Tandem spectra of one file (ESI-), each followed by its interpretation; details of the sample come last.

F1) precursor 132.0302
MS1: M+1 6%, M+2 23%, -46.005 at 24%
132.0306 | 100 "C4H6NO4- precursor" / 102.0200 | 78 "C3H4NO3-" / 84.0092 | 18 "C3H2NO2-" / 70.0297 | 37 "C3H4NO-" / 58.0301 | 29 "C2H4NO-" / 51.9950 | 8
Call: The ion is C4H6NO4-. Likely class: Carboxylic acids and derivatives. Estimated probability 1.00. Observed at 5.9 min. Energy setting: 33.

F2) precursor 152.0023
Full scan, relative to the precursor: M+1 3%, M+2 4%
152.0023 | 100 "C3H6NO4S- precursor" / 106.9808 | 14 "C2H3O3S-" / 88.0404 | 2 "C3H6NO2-" / 80.9652 | 5 "HO3S-" / 79.9574 | 27
Call: Ion C3H6NO4S-, likely [M-H]- of C3H7NO4S; structure open. Likely class: Organic sulfonic acids and derivatives. Estimated probability 1.00. Observed at 4.6 min. Energy setting: 33.
Chance of each structure for C3H7NO4S [M-H]-: 2-formamidoethanesulfonic acid, O=CNCCS(=O)(=O)O (in silico), p=19%; other, p=81%

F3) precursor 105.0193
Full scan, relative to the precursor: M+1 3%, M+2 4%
105.0193 | 100 "C3H5O4- precursor" / 75.0087 | 26 "C2H3O3-" / 72.9930 | 2 "C2HO3-" / 59.0137 | 11 "C2H3O2-" / 56.9981 | 2 "C2HO2-"
Call: The ion is C3H5O4-. Likely class: Organooxygen compounds. Estimated probability 0.99. Observed at 6.4 min. Energy setting: 33.

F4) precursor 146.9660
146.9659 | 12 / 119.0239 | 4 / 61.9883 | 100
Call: Not annotated. Observed at 5.7 min. Energy setting: 33.

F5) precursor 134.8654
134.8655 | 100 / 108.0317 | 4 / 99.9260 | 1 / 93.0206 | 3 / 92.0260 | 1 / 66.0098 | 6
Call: No annotation. Observed at 4.7 min. Energy setting: 33.

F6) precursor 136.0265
136.0267 | 100 "C4H2N5O- precursor" / 109.0159 | 7 / 108.0317 | 4 / 93.0206 | 26 / 65.0148 | 5 "C3HN2-" / 61.9884 | 7
Call: The ion is C4H2N5O-. Estimated probability 1.00. Observed at 5.1 min. Energy setting: 33.

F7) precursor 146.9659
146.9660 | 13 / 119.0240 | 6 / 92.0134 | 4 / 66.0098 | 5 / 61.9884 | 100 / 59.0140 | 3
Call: No annotation. Observed at 5.6 min. Energy setting: 33.

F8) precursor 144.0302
144.0313 | 46 "C5H6NO4- precursor" / 126.0197 | 40 "C5H4NO3-" / 82.0298 | 40 "C4H4NO-" / 72.0455 | 3 / 61.9884 | 100
Call: The ion is C5H6NO4-. Estimated probability 1.00. Observed at 5.7 min. Energy setting: 33.

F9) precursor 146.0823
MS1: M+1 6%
146.0824 | 51 "C6H12NO3- precursor" / 119.0240 | 6 / 118.0160 | 2 / 92.0130 | 2 / 66.0099 | 9 / 61.9884 | 46 /
59.0139 | 100 "C2H3O2-"
Call: The ion is C6H12NO3-. Estimated probability 0.99. Observed at 6.4 min. Energy setting: 33.

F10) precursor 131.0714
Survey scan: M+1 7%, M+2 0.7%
131.0713 | 44 "C6H11O3- precursor" / 61.9883 | 15 / 59.0138 | 100 "C2H3O2-"
Call: The ion is C6H11O3-. Estimated probability 1.00. Observed at 3.9 min. Energy setting: 33.

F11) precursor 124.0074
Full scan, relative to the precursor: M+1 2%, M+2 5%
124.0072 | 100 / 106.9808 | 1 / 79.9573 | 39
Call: Taurine, NCCS(=O)(=O)O; C2H7NO3S, [M-H]-. No standard was run. Likely class: Organic sulfonic acids and derivatives. Estimated probability 0.97. Observed at 5.7 min. Energy setting: 33.
Chance of each structure for C2H7NO3S [M-H]-: Taurine, NCCS(=O)(=O)O, p=97%; other, p=3%

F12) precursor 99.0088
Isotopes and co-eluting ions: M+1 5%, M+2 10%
99.0087 | 100 "C4H3O3- precursor" / 71.0139 | 48 "C3H3O2-" / 59.0140 | 13
Call: Ion C4H3O3-, likely [M-H]- of C4H4O3; structure open. Estimated probability 0.94. Observed at 4.2 min. Energy setting: 33.

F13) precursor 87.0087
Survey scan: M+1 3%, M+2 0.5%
87.0088 | 100 "C3H3O3- precursor" / 67.8797 | 1 / 59.0139 | 5 "C2H3O2-" / 52.9720 | 1
Call: Ion C3H3O3-, likely [M-H]- of C3H4O3; structure open. Estimated probability 0.96. Observed at 4.2 min. Energy setting: 33.
Chance of each structure for C3H4O3 [M-H]-: Pyruvic acid, CC(=O)C(=O)O, p=26%; other, p=74%

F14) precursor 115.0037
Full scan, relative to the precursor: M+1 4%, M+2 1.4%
115.0038 | 72 "C4H3O4- precursor" / 71.0505 | 11 / 71.0139 | 100 "C3H3O2-" / 60.0882 | 3 / 59.0139 | 4
Call: The ion is C4H3O4-. Estimated probability 1.00. Observed at 6.7 min. Energy setting: 33.

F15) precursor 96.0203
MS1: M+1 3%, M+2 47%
96.0204 | 100 "C3H2N3O- precursor" / 74.9132 | 1 / 69.0094 | 5 "C2HN2O-" / 68.0262 | 1 / 52.0193 | 1
Call: Ion C3H2N3O-, likely [M-H]- of C3H3N3O; structure open. Estimated probability 0.93. Observed at 5.7 min. Energy setting: 33.

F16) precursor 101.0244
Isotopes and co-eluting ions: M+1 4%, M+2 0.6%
101.0244 | 100 "C4H5O3- precursor" / 83.0138 | 2 "C4H3O2-" / 73.0295 | 2 "C3H5O2-" / 59.0138 | 1 / 57.0346 | 39 "C3H5O-" / 55.0189 | 1
Call: The ion is C4H5O3-. Estimated probability 1.00. Observed at 5.5 min. Energy setting: 33.

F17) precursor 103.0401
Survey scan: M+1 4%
103.0400 | 75 "C4H7O3- precursor" / 73.0294 | 100 "C3H5O2-" / 59.0138 | 39 "C2H3O2-"
Call: The ion is C4H7O3-. Estimated probability 1.00. Observed at 5.0 min. Energy setting: 33.

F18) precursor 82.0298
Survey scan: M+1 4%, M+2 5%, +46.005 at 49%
82.0287 | 100 / 72.0837 | 5 / 52.0195 | 6 "C3H2N-"
Call: The ion is C4H4NO-. Possibly formed in the source. Estimated probability 0.94. Observed at 5.7 min. Energy setting: 33.

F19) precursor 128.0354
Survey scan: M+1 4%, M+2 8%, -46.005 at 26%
128.0355 | 100 "C5H6NO3- precursor" / 97.9466 | 3 / 86.0248 | 8 "C3H4NO2-" / 85.0296 | 55 "C4H5O2-" / 84.0456 | 5 "C4H6NO-"
Call: The ion is C5H6NO3-. Estimated probability 1.00. Observed at 6.4 min. Energy setting: 33.

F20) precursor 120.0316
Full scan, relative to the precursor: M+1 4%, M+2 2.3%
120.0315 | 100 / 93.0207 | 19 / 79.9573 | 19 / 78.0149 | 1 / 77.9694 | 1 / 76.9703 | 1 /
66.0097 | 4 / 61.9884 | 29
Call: Unknown. Observed at 6.0 min. Energy setting: 33.

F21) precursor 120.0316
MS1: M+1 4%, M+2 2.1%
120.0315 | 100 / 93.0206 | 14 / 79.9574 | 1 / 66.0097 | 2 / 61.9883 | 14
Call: The ion is C4H2N5-. Estimated probability 1.00. Observed at 4.4 min. Energy setting: 33.

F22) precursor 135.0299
135.0302 | 100 "C4H7O5- precursor" / 117.0198 | 2 / 108.0316 | 19 / 93.0209 | 18 / 89.0242 | 9 "C3H5O3-" / 86.9222 | 2 /
75.0088 | 74 "C2H3O3-" / 72.9930 | 3 "C2HO3-" / 71.0140 | 2 / 66.0098 | 26 / 59.0139 | 9 "C2H3O2-"
Call: The ion is C4H7O5-. Estimated probability 0.97. Observed at 6.8 min. Energy setting: 33.

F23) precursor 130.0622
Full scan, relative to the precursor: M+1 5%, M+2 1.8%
130.0625 | 6 "C4H8N3O2- precursor" / 88.0405 | 100 "C3H6NO2-"
Call: Ion C4H8N3O2-, likely [M-H]- of C4H9N3O2; structure open. Likely class: Carboxylic acids and derivatives. Estimated probability 0.96. Observed at 6.4 min. Energy setting: 33.
Chance of each structure for C4H9N3O2 [M-H]-: Creatine, CN(CC(=O)O)C(=N)N, p=22%; 2-carbamimidamidopropanoic acid, CC(NC(=N)N)C(=O)O, p=9%; other, p=69%

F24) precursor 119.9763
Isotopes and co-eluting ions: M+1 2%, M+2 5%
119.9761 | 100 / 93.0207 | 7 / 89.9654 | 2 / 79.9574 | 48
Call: Ion C2H2NO3S-, likely [M-H]- of C2H3NO3S; structure open. Estimated probability 0.99. Observed at 5.8 min. Energy setting: 33.
Chance of each structure for C2H3NO3S [M-H]-: cyanomethanesulfonic acid, N#CCS(=O)(=O)O, p=45%; 1H-azirine-2-sulfonic acid, O=S(=O)(O)C1=CN1, p=3%; other, p=52%

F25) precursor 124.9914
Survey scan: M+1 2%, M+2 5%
124.9915 | 100 "C2H5O4S- precursor" / 106.9810 | 4 "C2H3O3S-" / 97.0393 | 2 / 94.9809 | 17 "CH3O3S-" / 79.9575 | 20 / 59.0139 | 42 "C2H3O2-"
Call: Ion C2H5O4S-, likely [M-H]- of C2H6O4S; structure open. Estimated probability 0.97. Observed at 4.5 min. Energy setting: 33.
Chance of each structure for C2H6O4S [M-H]-: Isethionic acid, O=S(=O)(O)CCO, p=32%; Dimethyl sulfate, COS(=O)(=O)OC, p=3%; other, p=65%

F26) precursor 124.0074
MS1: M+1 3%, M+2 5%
124.0073 | 100 "C2H6NO3S- precursor" / 79.9573 | 41 / 59.0138 | 5 "C2H3O2-"
Call: Ion C2H6NO3S-, likely [M-H]- of C2H7NO3S; structure open. Estimated probability 0.99. Observed at 6.8 min. Energy setting: 33.
Chance of each structure for C2H7NO3S [M-H]-: Taurine, NCCS(=O)(=O)O, p=13%; dimethylsulfamic acid, CN(C)S(=O)(=O)O, p=7%; other, p=80%

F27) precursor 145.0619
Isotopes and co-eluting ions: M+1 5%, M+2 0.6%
145.0620 | 100 "C5H9N2O3- precursor" / 128.0355 | 14 "C5H6NO3-" / 127.0514 | 46 "C5H7N2O2-" / 125.0359 | 1 / 109.0409 | 15 "C5H5N2O-" / 101.0721 | 5 "C4H9N2O-" /
99.0563 | 1 / 86.0247 | 1 / 84.0455 | 10 "C4H6NO-" / 82.0299 | 2 / 74.0248 | 7 "C2H4NO2-" / 67.0302 | 1 /
58.0299 | 5
Call: C5H10N2O3, seen as [M-H]-. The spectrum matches Glutamine, NC(=O)CCC(N)C(=O)O (MSI level 2). Alternative with the same formula: Ala-gly (CC(N)C(=O)NCC(=O)O). (Organic acids and derivatives / Carboxylic acids and derivatives). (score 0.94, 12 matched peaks). Observed at 6.8 min. Energy setting: 33.

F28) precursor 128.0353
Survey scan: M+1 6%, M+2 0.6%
87.0086 | 32 "C3H3O3-" / 85.0658 | 24 / 85.0296 | 52 "C4H5O2-" / 73.0295 | 45 "C3H5O2-" / 72.9933 | 100 "C2HO3-" / 66.9137 | 28 /
59.0139 | 30 "C2H3O2-" / 57.0347 | 83 "C3H5O-" / 55.0191 | 24 "C3H3O-" / 50.0552 | 21
Call: Tentative composition C5H6NO3-. Estimated probability 0.71. Observed at 5.8 min. Energy setting: 33.

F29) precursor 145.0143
145.0143 | 100 "C5H5O5- precursor" / 127.0228 | 12 / 123.9510 | 4 / 118.0292 | 5 / 115.0038 | 35 "C4H3O4-" / 87.0088 | 21 "C3H3O3-" /
83.0332 | 12 / 71.0138 | 67 "C3H3O2-" / 66.0099 | 12 / 65.0278 | 5 / 59.0141 | 13 "C2H3O2-"
Call: The ion is C5H5O5-. Estimated probability 1.00. Observed at 5.8 min. Energy setting: 33.

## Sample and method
Acquired on: Thermo Orbitrap Exploris 120
Preparation in this study: 25 mg colon homogenized in cold 80% methanol, dried, reconstituted; HILIC (BEH Amide) LC on Orbitrap Exploris 120, negative ESI, m/z 70-1050; pooled QC injected every 10 runs.
Run type: pooled QC
Run details: material: Colon; chromatography: HILIC; ACQUITY UPLC BEH Amide (150 x 2.1 mm, 1.7 μm)
Data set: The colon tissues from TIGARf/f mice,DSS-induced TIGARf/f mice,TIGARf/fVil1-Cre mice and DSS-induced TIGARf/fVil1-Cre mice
